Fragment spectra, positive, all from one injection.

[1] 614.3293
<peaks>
[89.0596,100%] = C4H9O2+
[337.2729,75%] = C21H37O3+
[133.0859,62%] = C6H13O3+
[415.2529,33%]
[81.0697,24%] = C6H9+
[67.0542,23%] = C5H7+
[177.1124,19%] = C8H17O4+
[95.0854,17%] = C7H11+
[69.0698,14%] = C5H9+
[55.0544,13%] = C4H7+
[79.0541,8%] = C6H7+
[109.1009,7%] = C8H13+
[87.0440,6%] = C4H7O2+
[83.0853,6%] = C6H11+
</peaks>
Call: Composition C27H53NO12P+; not identified further. Another ion of the same compound would help confirm this. Observed at 8.5 min.

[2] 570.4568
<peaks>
[89.0596,100%] = C4H9O2+
[133.0858,64%] = C6H13O3+
[371.2268,52%] = C16H35O9+
[177.1122,22%] = C8H17O4+
[91.0618,6%]
[327.1996,5%] = C14H31O8+
[570.4580,5%] = precursor
[87.0439,4%] = C4H7O2+
[283.1763,3%]
[82.9856,3%]
</peaks>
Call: Ion C29H64NO9+, likely [M+NH4]+ of C29H60O9; structure open. Likely class: Organooxygen compounds. Observed at 8.5 min.
Chance of each structure for C29H60O9 [M+NH4]+: CCCCCCCCCCCC(C)OCCOCCOCCOCCOCCOCCOCCOCCO: 0.26; CCCCCCCCCCCCCOCCOCCOCCOCCOCCOCCOCCOCCO: 0.14; CCCCCCCCCCC(CC)OCCOCCOCCOCCOCCOCCOCCOCCO (in silico): 0.04; CCCCCCC(CCCCCC)OCCOCCOCCOCCOCCOCCOCCOCCO (in silico): 0.03; other: 0.53

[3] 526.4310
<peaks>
[89.0596,100%]
[327.2009,66%] = C14H31O8+
[133.0859,52%]
[177.1118,17%]
[239.1496,5%] = C10H23O6+
[57.0700,4%] = C4H9+
[281.8618,4%]
[71.0859,3%]
[123.1078,3%]
[359.2253,3%]
[177.1255,3%]
[87.0442,3%]
</peaks>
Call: Ion C27H60NO8+, likely [M+NH4]+ of C27H56O8; structure open. Likely class: Organooxygen compounds. Observed at 8.5 min.
Chance of each structure for C27H56O8 [M+NH4]+: CCCCCCCCCCCCCOCCOCCOCCOCCOCCOCCOCCO: 0.19; CCCCCCCCCCCC(C)OCCOCCOCCOCCOCCOCCOCCO (in silico): 0.10; other: 0.71

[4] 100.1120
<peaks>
[83.0854,100%] = C6H11+
[100.1120,61%] = precursor
[55.0545,60%] = C4H7+
[72.0807,8%] = C4H10N+
[59.0606,7%]
[58.0653,4%]
</peaks>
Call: Composition C6H14N+; not identified further. Likely class: Organonitrogen compounds. Observed at 8.7 min.

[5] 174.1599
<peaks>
[129.1021,100%] = C6H13N2O+
[151.9405,14%]
[174.1598,11%] = precursor
[86.0964,10%] = C5H12N+
[103.1229,7%] = C5H15N2+
[92.9038,6%]
[58.0653,6%] = C3H8N+
[133.9297,4%]
[169.9514,3%]
</peaks>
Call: Composition C8H20N3O+; not identified further. Observed at 8.7 min.
Chance of each structure for C8H19N3O [M+H]+: 1-[3-(dimethylamino)propyl]-3-ethylurea, CCNC(=O)NCCCN(C)C: 0.20; other: 0.80

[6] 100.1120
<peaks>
[83.0854,100%] = C6H11+
[100.1120,70%] = precursor
[55.0545,62%] = C4H7+
[72.0808,9%] = C4H10N+
[59.0606,9%]
[58.0653,6%] = C3H8N+
</peaks>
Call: Composition C6H14N+; not identified further. Likely class: Organonitrogen compounds. May be an in-source fragment. Observed at 8.8 min.

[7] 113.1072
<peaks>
[69.0447,100%] = C3H5N2+
[96.0807,43%] = C6H10N+
[113.1072,41%] = precursor
[70.0651,10%] = C4H8N+
[72.0807,7%] = C4H10N+
</peaks>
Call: Ion C6H13N2+, likely [M+H]+ of C6H12N2; structure open. Observed at 8.8 min.
Chance of each structure for C6H12N2 [M+H]+: 2,4,5-trimethyl-2,3-dihydro-1H-imidazole, CC1=C(C)NC(C)N1: 0.06; 5,6-dimethyl-1,2,3,6-tetrahydropyrazine, CC1=NCCNC1C: 0.06; other: 0.88

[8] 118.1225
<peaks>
[118.1225,100%] = precursor
[100.1120,42%] = C6H14N+
[72.0807,35%] = C4H10N+
[58.0652,12%] = C3H8N+
[59.0731,6%]
[74.0963,5%] = C4H12N+
[101.1154,4%]
[55.0544,4%] = C4H7+
[73.0842,2%]
[100.0758,1%]
</peaks>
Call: Ion C6H16NO+, likely [M+H]+ of C6H15NO; structure open. Observed at 8.8 min.
Chance of each structure for C6H15NO [M+H]+: N,N-Diethylethanolamine, CCN(CC)CCO: 0.38; 3-(ethylamino)butan-2-ol, CCNC(C)C(C)O: 0.07; other: 0.55

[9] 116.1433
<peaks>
[116.1433,100%] = precursor
[74.0963,45%] = C4H12N+
[70.0651,21%]
[98.0964,13%]
[98.0710,6%]
[72.0807,4%] = C4H10N+
[57.0702,4%] = C4H9+
[58.0653,3%] = C3H8N+
[72.0556,3%]
[81.0699,3%]
[74.0600,2%]
[59.0605,2%]
[91.0703,2%]
[56.0495,2%]
</peaks>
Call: Ion C7H18N+, likely [M+H]+ of C7H17N; structure open. Observed at 8.8 min.
Chance of each structure for C7H17N [M+H]+: N,N-diethylpropan-2-amine, CCN(CC)C(C)C: 0.10; CCCN(CC)CC: 0.06; other: 0.84

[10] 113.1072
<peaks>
[69.0447,100%] = C3H5N2+
[96.0807,44%] = C6H10N+
[113.1072,39%] = precursor
[70.0651,10%] = C4H8N+
[72.0807,6%] = C4H10N+
</peaks>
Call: Ion C6H13N2+, likely [M+H]+ of C6H12N2; structure open. Observed at 8.8 min.
Chance of each structure for C6H12N2 [M+H]+: 2,4,5-trimethyl-2,3-dihydro-1H-imidazole, CC1=C(C)NC(C)N1: 0.06; 5,6-dimethyl-1,2,3,6-tetrahydropyrazine, CC1=NCCNC1C: 0.06; other: 0.88

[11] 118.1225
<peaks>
[118.1225,100%] = precursor
[100.1120,43%] = C6H14N+
[72.0808,31%] = C4H10N+
[58.0652,9%] = C3H8N+
[59.0731,6%]
[74.0964,6%] = C4H12N+
[101.1152,5%]
[55.0545,4%] = C4H7+
[100.0757,2%]
</peaks>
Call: Ion C6H16NO+, likely [M+H]+ of C6H15NO; structure open. Observed at 8.9 min.
Chance of each structure for C6H15NO [M+H]+: N,N-Diethylethanolamine, CCN(CC)CCO: 0.38; 3-(ethylamino)butan-2-ol, CCNC(C)C(C)O: 0.07; other: 0.55

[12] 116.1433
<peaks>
[116.1433,100%] = precursor
[74.0963,43%] = C4H12N+
[70.0651,14%]
[98.0964,11%]
[98.0712,5%]
[57.0700,4%] = C4H9+
[58.0652,3%] = C3H8N+
[72.0805,3%] = C4H10N+
[72.0555,3%]
[81.0697,3%]
[91.0689,2%]
[59.0605,2%]
[74.0598,2%]
[60.0556,1%]
</peaks>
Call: Ion C7H18N+, likely [M+H]+ of C7H17N; structure open. Likely class: Organonitrogen compounds. Observed at 8.9 min.
Chance of each structure for C7H17N [M+H]+: N,N-diethylpropan-2-amine, CCN(CC)C(C)C: 0.10; CCCN(CC)CC: 0.06; other: 0.84

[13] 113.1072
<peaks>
[69.0447,100%] = C3H5N2+
[96.0807,42%] = C6H10N+
[113.1072,38%] = precursor
[70.0651,10%] = C4H8N+
[72.0808,7%] = C4H10N+
[59.0605,3%]
</peaks>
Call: Ion C6H13N2+, likely [M+H]+ of C6H12N2; structure open. Observed at 8.9 min.
Chance of each structure for C6H12N2 [M+H]+: 2,4,5-trimethyl-2,3-dihydro-1H-imidazole, CC1=C(C)NC(C)N1: 0.06; 5,6-dimethyl-1,2,3,6-tetrahydropyrazine, CC1=NCCNC1C: 0.06; other: 0.88

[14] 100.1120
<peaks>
[83.0854,100%] = C6H11+
[100.1120,82%] = precursor
[55.0544,64%] = C4H7+
[72.0807,11%] = C4H10N+
[59.0605,10%]
[58.0654,6%] = C3H8N+
</peaks>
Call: Composition C6H14N+; not identified further. Likely class: Organonitrogen compounds. May be an in-source fragment. Observed at 8.9 min.

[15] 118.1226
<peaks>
[118.1225,100%] = precursor
[100.1120,41%] = C6H14N+
[72.0807,35%] = C4H10N+
[58.0653,9%] = C3H8N+
[74.0963,6%] = C4H12N+
[101.1155,5%]
[59.0731,5%]
[55.0544,5%] = C4H7+
[73.0840,2%]
[73.0645,2%] = C4H9O+
</peaks>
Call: Ion C6H16NO+, likely [M+H]+ of C6H15NO; structure open. Observed at 8.9 min.
Chance of each structure for C6H15NO [M+H]+: N,N-Diethylethanolamine, CCN(CC)CCO: 0.38; 3-(ethylamino)butan-2-ol, CCNC(C)C(C)O: 0.07; other: 0.55

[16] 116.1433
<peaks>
[116.1433,100%] = precursor
[74.0963,49%] = C4H12N+
[70.0651,25%]
[98.0962,12%]
[98.0710,8%]
[57.0700,5%] = C4H9+
[72.0808,5%] = C4H10N+
[58.0652,4%] = C3H8N+
[72.0556,3%]
[59.0605,3%]
[81.0698,3%]
[56.0498,2%]
[98.0607,2%]
[74.0600,2%]
</peaks>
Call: Ion C7H18N+, likely [M+H]+ of C7H17N; structure open. Likely class: Organonitrogen compounds. Observed at 9.0 min.
Chance of each structure for C7H17N [M+H]+: N,N-diethylpropan-2-amine, CCN(CC)C(C)C: 0.10; CCCN(CC)CC: 0.06; other: 0.84

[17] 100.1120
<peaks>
[83.0854,100%] = C6H11+
[100.1119,74%] = precursor
[55.0544,60%] = C4H7+
[72.0807,11%] = C4H10N+
[59.0605,9%]
[58.0653,5%] = C3H8N+
</peaks>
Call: Composition C6H14N+; not identified further. Likely class: Organonitrogen compounds. May be an in-source fragment. Observed at 9.0 min.

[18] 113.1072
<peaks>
[69.0447,100%] = C3H5N2+
[96.0807,44%] = C6H10N+
[113.1072,38%] = precursor
[72.0809,7%] = C4H10N+
[70.0651,7%] = C4H8N+
</peaks>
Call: Ion C6H13N2+, likely [M+H]+ of C6H12N2; structure open. Observed at 9.1 min.
Chance of each structure for C6H12N2 [M+H]+: 2,4,5-trimethyl-2,3-dihydro-1H-imidazole, CC1=C(C)NC(C)N1: 0.06; 5,6-dimethyl-1,2,3,6-tetrahydropyrazine, CC1=NCCNC1C: 0.06; other: 0.88

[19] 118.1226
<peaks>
[118.1225,100%] = precursor
[72.0807,41%] = C4H10N+
[100.1120,41%] = C6H14N+
[58.0653,8%] = C3H8N+
[55.0545,7%] = C4H7+
[74.0963,6%] = C4H12N+
[101.1151,4%]
[59.0731,3%]
[100.0755,2%]
[73.0841,2%]
[83.0856,2%] = C6H11+
[73.0278,2%]
[101.0597,2%]
[56.0498,2%]
</peaks>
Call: Ion C6H16NO+, likely [M+H]+ of C6H15NO; structure open. Observed at 9.1 min.
Chance of each structure for C6H15NO [M+H]+: N,N-Diethylethanolamine, CCN(CC)CCO: 0.37; 3-(ethylamino)butan-2-ol, CCNC(C)C(C)O: 0.07; other: 0.56

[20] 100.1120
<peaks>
[83.0854,100%] = C6H11+
[100.1120,70%] = precursor
[55.0545,56%] = C4H7+
[72.0807,10%] = C4H10N+
[59.0605,8%]
[58.0654,5%] = C3H8N+
</peaks>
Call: Composition C6H14N+; not identified further. Likely class: Organonitrogen compounds. May be an in-source fragment. Observed at 9.1 min.

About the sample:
Species: Mus musculus
Acquired on: Q Exactive
Study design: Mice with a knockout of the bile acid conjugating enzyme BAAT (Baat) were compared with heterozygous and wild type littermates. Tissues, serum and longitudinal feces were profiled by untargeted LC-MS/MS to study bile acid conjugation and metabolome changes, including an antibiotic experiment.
Sample metadata: material: feces; extract: 70% methanol; genotype: Baat knockout
Data set: BAAT knockout mouse metabolome
